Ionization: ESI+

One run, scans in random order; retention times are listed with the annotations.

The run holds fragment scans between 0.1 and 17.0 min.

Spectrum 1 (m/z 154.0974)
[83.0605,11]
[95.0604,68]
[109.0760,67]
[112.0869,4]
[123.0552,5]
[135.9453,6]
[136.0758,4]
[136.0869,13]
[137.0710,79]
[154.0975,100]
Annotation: Ion C7H12N3O+, likely [M+H]+ of C7H11N3O; structure open. Retention 70 s.
Peaks: m/z 154.0975 C7H12N3O+ precursor | m/z 137.0710 C7H9N2O+ loss of NH3 | m/z 136.0869 C7H10N3+ loss of H2O | m/z 123.0552 C6H7N2O+ loss of CH5N | m/z 112.0869 C5H10N3+ loss of C2H2O | m/z 109.0760 C6H9N2+ loss of CH3NO | m/z 95.0604 C5H7N2+ loss of C2H5NO | m/z 83.0605 C4H7N2+ loss of C3H5NO

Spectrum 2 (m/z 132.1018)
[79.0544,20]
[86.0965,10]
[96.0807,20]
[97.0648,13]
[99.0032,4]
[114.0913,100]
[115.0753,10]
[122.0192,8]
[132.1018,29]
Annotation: Ion C6H14NO2+, likely [M+H]+ of C6H13NO2; structure open. Retention 81 s.
Peaks: m/z 132.1018 C6H14NO2+ precursor | m/z 115.0753 C6H11O2+ loss of NH3 | m/z 114.0913 C6H12NO+ loss of H2O | m/z 97.0648 C6H9O+ loss of H2O + NH3 | m/z 96.0807 C6H10N+ loss of 2 H2O | m/z 86.0965 C5H12N+ loss of CH2O2 | m/z 79.0544 C6H7+ loss of 2 H2O + NH3
Structure candidates for C6H13NO2 [M+H]+, most likely first: Aminocaproic acid, NCCCCCC(=O)O: 23% | NCCCCC(O)C=O (in silico): 4% | not listed: 73%

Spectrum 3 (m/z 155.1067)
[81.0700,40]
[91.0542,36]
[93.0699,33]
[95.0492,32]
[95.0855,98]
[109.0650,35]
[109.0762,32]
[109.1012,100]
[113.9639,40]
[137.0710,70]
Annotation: Ion formula C9H15O2+; adduct and structure open. Retention 85 s.
Peaks: m/z 109.1012 C8H13+ loss of CH2O2 | m/z 109.0650 C7H9O+ loss of C2H6O | m/z 95.0855 C7H11+ loss of C2H4O2 | m/z 95.0492 C6H7O+ loss of C3H8O | m/z 93.0699 C7H9+ loss of C2H6O2 | m/z 91.0542 C7H7+ loss of C2H8O2 | m/z 81.0700 C6H9+ loss of C3H6O2
Structure candidates for C9H14O2 [M+H]+, most likely first: Octahydrocoumarin, trans-(-)-, O=C1CCC2CCCCC2O1: 21% | 5-[(Z)-pent-2-enyl]oxolan-2-one, CCC=CCC1CCC(=O)O1: 14% | 7-methyl-octahydrocyclopenta[c]pyran-1-one, CC1CCC2CCOC(=O)C12: 6% | not listed: 59%

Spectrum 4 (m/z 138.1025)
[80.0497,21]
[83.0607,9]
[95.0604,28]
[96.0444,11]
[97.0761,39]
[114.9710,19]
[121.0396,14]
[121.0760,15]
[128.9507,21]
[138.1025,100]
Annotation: Ion formula C7H12N3+; adduct and structure open. Retention 73 s.
Peaks: m/z 138.1025 C7H12N3+ precursor | m/z 121.0760 C7H9N2+ loss of NH3 | m/z 97.0761 C5H9N2+ loss of C2H3N | m/z 95.0604 C5H7N2+ loss of C2H5N | m/z 83.0607 C4H7N2+ loss of C3H5N | m/z 80.0497 C5H6N+ loss of C2H6N2

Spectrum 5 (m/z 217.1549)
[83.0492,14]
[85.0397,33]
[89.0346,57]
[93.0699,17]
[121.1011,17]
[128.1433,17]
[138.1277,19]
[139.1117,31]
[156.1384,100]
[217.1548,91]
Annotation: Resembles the [M+NH4]+ spectrum of prima-1 (O=C1C2CCN(CC2)C1(CO)CO, m/z 203.1390); the precursor differs by +CH2. 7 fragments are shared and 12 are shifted. That gives C10H17NO3 ([M+NH4]+). Treat the relationship as a lead only. Retention 408 s.
Peaks: m/z 217.1548 C10H21N2O3+ precursor | m/z 156.1384 C9H18NO+ loss of CH3NO2 | m/z 139.1117 C9H15O+ loss of CH6N2O2 | m/z 138.1277 C9H16N+ loss of CH5NO3 | m/z 128.1433 C8H18N+ loss of C2H3NO3 | m/z 121.1011 C9H13+ loss of CH8N2O3 | m/z 93.0699 C7H9+ loss of C3H12N2O3 | m/z 89.0346 C2H5N2O2+ loss of C8H16O | m/z 85.0397 C3H5N2O+ loss of C7H16O2 | m/z 83.0492 C5H7O+ loss of C5H14N2O2

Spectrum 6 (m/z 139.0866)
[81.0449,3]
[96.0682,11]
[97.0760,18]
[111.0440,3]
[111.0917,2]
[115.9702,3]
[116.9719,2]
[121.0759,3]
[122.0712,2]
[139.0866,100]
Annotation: Ion formula C7H11N2O+; adduct and structure open. Retention 74 s.
Peaks: m/z 139.0866 C7H11N2O+ precursor | m/z 121.0759 C7H9N2+ loss of H2O | m/z 111.0917 C6H11N2+ loss of CO | m/z 97.0760 C5H9N2+ loss of C2H2O | m/z 81.0449 C4H5N2+ loss of C3H6O

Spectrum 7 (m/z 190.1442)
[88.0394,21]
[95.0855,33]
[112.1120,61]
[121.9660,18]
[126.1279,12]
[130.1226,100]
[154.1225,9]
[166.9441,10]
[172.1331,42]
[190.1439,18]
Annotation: Ion C9H20NO3+, likely [M+H]+ of C9H19NO3; structure open. Retention 338 s.
Peaks: m/z 190.1439 C9H20NO3+ precursor | m/z 172.1331 C9H18NO2+ loss of H2O | m/z 154.1225 C9H16NO+ loss of 2 H2O | m/z 130.1226 C7H16NO+ loss of C2H4O2 | m/z 126.1279 C8H16N+ loss of CH2O2 + H2O | m/z 112.1120 C7H14N+ loss of C2H6O3 | m/z 95.0855 C7H11+ loss of C2H9NO3 | m/z 88.0394 C3H6NO2+ loss of C6H14O
Structure candidates for C9H19NO3 [M+H]+, most likely first: CCCCCC(O)C(N)CC(=O)O (in silico): 12% | not listed: 88%

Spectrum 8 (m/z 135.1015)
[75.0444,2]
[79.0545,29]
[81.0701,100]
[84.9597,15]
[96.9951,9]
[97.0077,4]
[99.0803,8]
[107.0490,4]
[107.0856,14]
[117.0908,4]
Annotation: Ion C6H15O3+, likely [M+H]+ of C6H14O3; structure open. Retention 173 s.
Peaks: m/z 99.0803 C6H11O+ loss of 2 H2O | m/z 81.0701 C6H9+ loss of 3 H2O
Structure candidates for C6H14O3 [M+H]+, most likely first: 1,2,6-Hexanetriol, OCCCCC(O)CO: 35% | 3-methylpentane-1,2,4-triol, CC(O)C(C)C(O)CO: 5% | hexane-1,2,4-triol, CCC(O)CC(O)CO: 5% | Trimethylolpropane, CCC(CO)(CO)CO: 5% | not listed: 50%

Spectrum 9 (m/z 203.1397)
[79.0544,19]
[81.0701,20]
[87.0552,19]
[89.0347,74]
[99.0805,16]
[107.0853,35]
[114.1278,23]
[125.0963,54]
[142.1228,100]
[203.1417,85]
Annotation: C9H15NO3, [M+NH4]+: prima-1 or an isomer (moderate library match). O=C1C2CCN(CC2)C1(CO)CO. Retention 362 s.
Peaks: m/z 142.1228 C8H16NO+ loss of CH3NO2 | m/z 125.0963 C8H13O+ loss of CH6N2O2 | m/z 114.1278 C7H16N+ loss of C2H3NO3 | m/z 107.0853 C8H11+ loss of CH8N2O3 | m/z 99.0805 C6H11O+ loss of C3H8N2O2 | m/z 89.0347 C2H5N2O2+ loss of C7H14O | m/z 87.0552 C3H7N2O+ loss of C6H12O2 | m/z 81.0701 C6H9+ loss of C3H10N2O3 | m/z 79.0544 C6H7+ loss of C3H12N2O3

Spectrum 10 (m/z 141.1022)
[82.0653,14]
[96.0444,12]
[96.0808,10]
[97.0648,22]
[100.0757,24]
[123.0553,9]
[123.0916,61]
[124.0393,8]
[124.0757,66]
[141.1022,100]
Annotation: Ion formula C7H13N2O+; adduct and structure open. Retention 87 s.
Peaks: m/z 141.1022 C7H13N2O+ precursor | m/z 124.0757 C7H10NO+ loss of NH3 | m/z 123.0916 C7H11N2+ loss of H2O | m/z 100.0757 C5H10NO+ loss of C2H3N | m/z 97.0648 C6H9O+ loss of CH4N2 | m/z 96.0808 C6H10N+ loss of CH3NO | m/z 96.0444 C5H6NO+ loss of C2H7N | m/z 82.0653 C5H8N+ loss of C2H5NO

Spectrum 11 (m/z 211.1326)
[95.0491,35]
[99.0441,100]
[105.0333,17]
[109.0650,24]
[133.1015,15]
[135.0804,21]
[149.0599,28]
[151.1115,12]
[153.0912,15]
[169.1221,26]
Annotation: Ion formula C12H19O3+; adduct and structure open. Retention 405 s.
Peaks: m/z 169.1221 C10H17O2+ loss of C2H2O | m/z 153.0912 C9H13O2+ loss of C3H6O | m/z 151.1115 C10H15O+ loss of C2H4O2 | m/z 149.0599 C9H9O2+ loss of C3H10O | m/z 135.0804 C9H11O+ loss of C3H8O2 | m/z 133.1015 C10H13+ loss of C2H6O3 | m/z 109.0650 C7H9O+ loss of C5H10O2 | m/z 105.0333 C7H5O+ loss of C5H14O2 | m/z 99.0441 C5H7O2+ loss of C7H12O | m/z 95.0491 C6H7O+ loss of C6H12O2

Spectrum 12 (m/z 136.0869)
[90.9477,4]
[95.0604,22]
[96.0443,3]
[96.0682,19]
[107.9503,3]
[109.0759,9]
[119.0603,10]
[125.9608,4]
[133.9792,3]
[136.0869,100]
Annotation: Ion formula C7H10N3+; adduct and structure open. Retention 65 s.
Peaks: m/z 136.0869 C7H10N3+ precursor | m/z 119.0603 C7H7N2+ loss of NH3 | m/z 109.0759 C6H9N2+ loss of HCN | m/z 95.0604 C5H7N2+ loss of C2H3N

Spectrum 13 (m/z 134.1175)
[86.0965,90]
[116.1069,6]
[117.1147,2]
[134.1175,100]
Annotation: Ion formula C6H16NO2+; adduct and structure open. Class: Organonitrogen compounds. Retention 74 s.
Peaks: m/z 134.1175 C6H16NO2+ precursor | m/z 116.1069 C6H14NO+ loss of H2O | m/z 86.0965 C5H12N+ loss of CH4O2

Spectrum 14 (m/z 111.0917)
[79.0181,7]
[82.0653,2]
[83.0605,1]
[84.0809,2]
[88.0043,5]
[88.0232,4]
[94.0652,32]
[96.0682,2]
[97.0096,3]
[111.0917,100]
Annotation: Ion formula C6H11N2+; adduct and structure open. Retention 87 s.
Peaks: m/z 111.0917 C6H11N2+ precursor | m/z 94.0652 C6H8N+ loss of NH3 | m/z 84.0809 C5H10N+ loss of HCN | m/z 82.0653 C5H8N+ loss of CH3N

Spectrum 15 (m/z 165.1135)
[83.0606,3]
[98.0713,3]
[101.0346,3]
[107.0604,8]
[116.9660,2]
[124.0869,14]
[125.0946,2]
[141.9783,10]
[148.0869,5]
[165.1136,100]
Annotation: Ion formula C8H13N4+; adduct and structure open. Retention 65 s.
Peaks: m/z 165.1136 C8H13N4+ precursor | m/z 148.0869 C8H10N3+ loss of NH3 | m/z 124.0869 C6H10N3+ loss of C2H3N | m/z 107.0604 C6H7N2+ loss of C2H6N2 | m/z 98.0713 C4H8N3+ loss of C4H5N | m/z 83.0606 C4H7N2+ loss of C4H6N2

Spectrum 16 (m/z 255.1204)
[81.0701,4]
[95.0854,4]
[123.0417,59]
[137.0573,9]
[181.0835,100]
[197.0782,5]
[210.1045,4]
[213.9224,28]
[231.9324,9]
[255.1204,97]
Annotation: Ion C11H20NaO5+, likely [M+Na]+ of C11H20O5; structure open. Retention 423 s.
Peaks: m/z 255.1204 C11H20NaO5+ precursor | m/z 197.0782 C8H14NaO4+ loss of C3H6O | m/z 181.0835 C8H14NaO3+ loss of C3H6O2 | m/z 137.0573 C6H10NaO2+ loss of C5H10O3 | m/z 123.0417 C5H8NaO2+ loss of C6H12O3 | m/z 81.0701 C6H9+ loss of C5H11NaO5

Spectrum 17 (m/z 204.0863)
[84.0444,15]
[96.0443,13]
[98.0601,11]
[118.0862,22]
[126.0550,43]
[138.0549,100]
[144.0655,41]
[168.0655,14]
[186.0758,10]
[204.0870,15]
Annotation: [M+H-H2O]+ of N-acetylglucosamine (C8H15NO6); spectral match. C1(O)C(CO)OC(O)C(NC(C)=O)C1O The isomer N-Acetyl-D-Mannosamine (CC(=O)NC(C=O)C(O)C(O)C(O)CO) fits about as well. Retention 72 s.
Peaks: m/z 204.0870 C8H14NO5+ precursor | m/z 186.0758 C8H12NO4+ loss of H2O | m/z 168.0655 C8H10NO3+ loss of 2 H2O | m/z 144.0655 C6H10NO3+ loss of C2H4O2 | m/z 138.0549 C7H8NO2+ loss of CH6O3 | m/z 126.0550 C6H8NO2+ loss of C2H6O3 | m/z 98.0601 C5H8NO+ loss of C3H6O4 | m/z 96.0443 C5H6NO+ loss of C3H8O4 | m/z 84.0444 C4H6NO+ loss of C4H8O4

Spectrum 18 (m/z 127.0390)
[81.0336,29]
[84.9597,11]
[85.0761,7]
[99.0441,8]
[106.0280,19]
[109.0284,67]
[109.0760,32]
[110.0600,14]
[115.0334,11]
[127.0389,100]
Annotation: Ion formula C6H7O3+; adduct and structure open. Retention 78 s.
Peaks: m/z 127.0389 C6H7O3+ precursor | m/z 109.0284 C6H5O2+ loss of H2O | m/z 99.0441 C5H7O2+ loss of CO | m/z 81.0336 C5H5O+ loss of CH2O2

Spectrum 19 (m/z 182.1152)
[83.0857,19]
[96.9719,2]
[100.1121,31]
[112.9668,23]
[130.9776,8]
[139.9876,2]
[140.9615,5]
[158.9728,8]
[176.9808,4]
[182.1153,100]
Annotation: Ion C8H17NNaO2+, likely [M+Na]+ of C8H17NO2; structure open. This ion alone may not settle the call. Retention 398 s.
Peaks: m/z 182.1153 C8H17NNaO2+ precursor | m/z 100.1121 C6H14N+ loss of C2H3NaO2 | m/z 83.0857 C6H11+ loss of C2H6NNaO2

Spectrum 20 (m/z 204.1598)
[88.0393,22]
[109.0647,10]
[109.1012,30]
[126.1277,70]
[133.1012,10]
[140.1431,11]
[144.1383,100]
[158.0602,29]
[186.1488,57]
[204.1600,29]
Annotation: Ion C10H22NO3+, likely [M+H]+ of C10H21NO3; structure open. Class: Carboxylic acids and derivatives. Retention 404 s.
Peaks: m/z 204.1600 C10H22NO3+ precursor | m/z 186.1488 C10H20NO2+ loss of H2O | m/z 144.1383 C8H18NO+ loss of C2H4O2 | m/z 140.1431 C9H18N+ loss of CH2O2 + H2O | m/z 133.1012 C10H13+ loss of H9NO3 | m/z 126.1277 C8H16N+ loss of C2H6O3 | m/z 109.1012 C8H13+ loss of C2H9NO3 | m/z 109.0647 C7H9O+ loss of C3H13NO2 | m/z 88.0393 C3H6NO2+ loss of C7H16O
Structure candidates for C10H21NO3 [M+H]+, most likely first: CCCCCCC(O)C(N)CC(=O)O (in silico): 8% | CCCCCC(O)CC(N)CC(=O)O (in silico): 7% | not listed: 85%

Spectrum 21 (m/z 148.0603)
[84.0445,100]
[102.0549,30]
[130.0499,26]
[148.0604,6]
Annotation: glutamic acid, NC(CCC(=O)O)C(=O)O; C5H9NO4, [M+H]+. No standard was run. Retention 69 s.
Peaks: m/z 148.0604 C5H10NO4+ precursor | m/z 130.0499 C5H8NO3+ loss of H2O | m/z 102.0549 C4H8NO2+ loss of CH2O2 | m/z 84.0445 C4H6NO+ loss of CH2O2 + H2O
Structure candidates for C5H9NO4 [M+H]+, most likely first: glutamic acid, NC(CCC(=O)O)C(=O)O: 94% | not listed: 6%

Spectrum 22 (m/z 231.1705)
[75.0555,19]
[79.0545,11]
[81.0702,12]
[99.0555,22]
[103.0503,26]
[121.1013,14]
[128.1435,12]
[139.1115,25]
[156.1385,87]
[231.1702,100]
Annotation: Ion formula C11H23N2O3+; adduct and structure open. Retention 424 s.
Peaks: m/z 231.1702 C11H23N2O3+ precursor | m/z 156.1385 C9H18NO+ loss of C2H5NO2 | m/z 139.1115 C9H15O+ loss of C2H8N2O2 | m/z 128.1435 C8H18N+ loss of C3H5NO3 | m/z 121.1013 C9H13+ loss of C2H10N2O3 | m/z 103.0503 C3H7N2O2+ loss of C8H16O | m/z 99.0555 C4H7N2O+ loss of C7H16O2 | m/z 81.0702 C6H9+ loss of C5H14N2O3 | m/z 79.0545 C6H7+ loss of C5H16N2O3 | m/z 75.0555 C2H7N2O+ loss of C9H16O2

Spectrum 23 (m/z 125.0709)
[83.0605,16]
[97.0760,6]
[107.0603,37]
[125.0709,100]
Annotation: Ion C6H9N2O+, likely [M+H]+ of C6H8N2O; structure open. Retention 75 s.
Peaks: m/z 125.0709 C6H9N2O+ precursor | m/z 107.0603 C6H7N2+ loss of H2O | m/z 97.0760 C5H9N2+ loss of CO | m/z 83.0605 C4H7N2+ loss of C2H2O

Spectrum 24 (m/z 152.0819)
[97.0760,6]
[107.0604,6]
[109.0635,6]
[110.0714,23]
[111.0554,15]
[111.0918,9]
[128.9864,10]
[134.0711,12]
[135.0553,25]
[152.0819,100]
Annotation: Ion formula C7H10N3O+; adduct and structure open. Retention 85 s.
Peaks: m/z 152.0819 C7H10N3O+ precursor | m/z 135.0553 C7H7N2O+ loss of NH3 | m/z 134.0711 C7H8N3+ loss of H2O | m/z 111.0554 C5H7N2O+ loss of C2H3N | m/z 110.0714 C5H8N3+ loss of C2H2O | m/z 109.0635 C5H7N3+• | m/z 107.0604 C6H7N2+ loss of CH3NO | m/z 97.0760 C5H9N2+ loss of C2HNO

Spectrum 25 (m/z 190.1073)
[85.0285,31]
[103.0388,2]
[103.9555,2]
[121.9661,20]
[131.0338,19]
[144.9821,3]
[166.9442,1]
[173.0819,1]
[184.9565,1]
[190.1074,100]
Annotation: Ion formula C8H16NO4+; adduct and structure open. Retention 80 s.
Peaks: m/z 190.1074 C8H16NO4+ precursor | m/z 131.0338 C5H7O4+ loss of C3H9N | m/z 103.0388 C4H7O3+ loss of C4H9NO | m/z 85.0285 C4H5O2+ loss of C4H11NO2

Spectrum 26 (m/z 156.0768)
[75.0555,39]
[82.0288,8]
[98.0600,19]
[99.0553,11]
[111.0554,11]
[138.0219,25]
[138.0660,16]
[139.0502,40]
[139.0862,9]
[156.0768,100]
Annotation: Ion C6H10N3O2+, likely [M+H]+ of C6H9N3O2; structure open. Retention 67 s.
Peaks: m/z 156.0768 C6H10N3O2+ precursor | m/z 139.0502 C6H7N2O2+ loss of NH3 | m/z 138.0660 C6H8N3O+ loss of H2O | m/z 111.0554 C5H7N2O+ loss of CH3NO | m/z 99.0553 C4H7N2O+ loss of C2H3NO | m/z 98.0600 C5H8NO+ loss of CH2N2O | m/z 82.0288 C4H4NO+ loss of C2H6N2O | m/z 75.0555 C2H7N2O+ loss of C4H3NO

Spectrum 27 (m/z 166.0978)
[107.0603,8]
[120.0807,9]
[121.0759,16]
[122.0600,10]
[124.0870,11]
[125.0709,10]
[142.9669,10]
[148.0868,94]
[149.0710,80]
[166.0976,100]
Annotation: Ion C8H12N3O+, likely [M+H]+ of C8H11N3O; structure open. Retention 71 s.
Peaks: m/z 166.0976 C8H12N3O+ precursor | m/z 149.0710 C8H9N2O+ loss of NH3 | m/z 148.0868 C8H10N3+ loss of H2O | m/z 125.0709 C6H9N2O+ loss of C2H3N | m/z 124.0870 C6H10N3+ loss of C2H2O | m/z 122.0600 C7H8NO+ loss of CH4N2 | m/z 121.0759 C7H9N2+ loss of CH3NO | m/z 107.0603 C6H7N2+ loss of C2H5NO
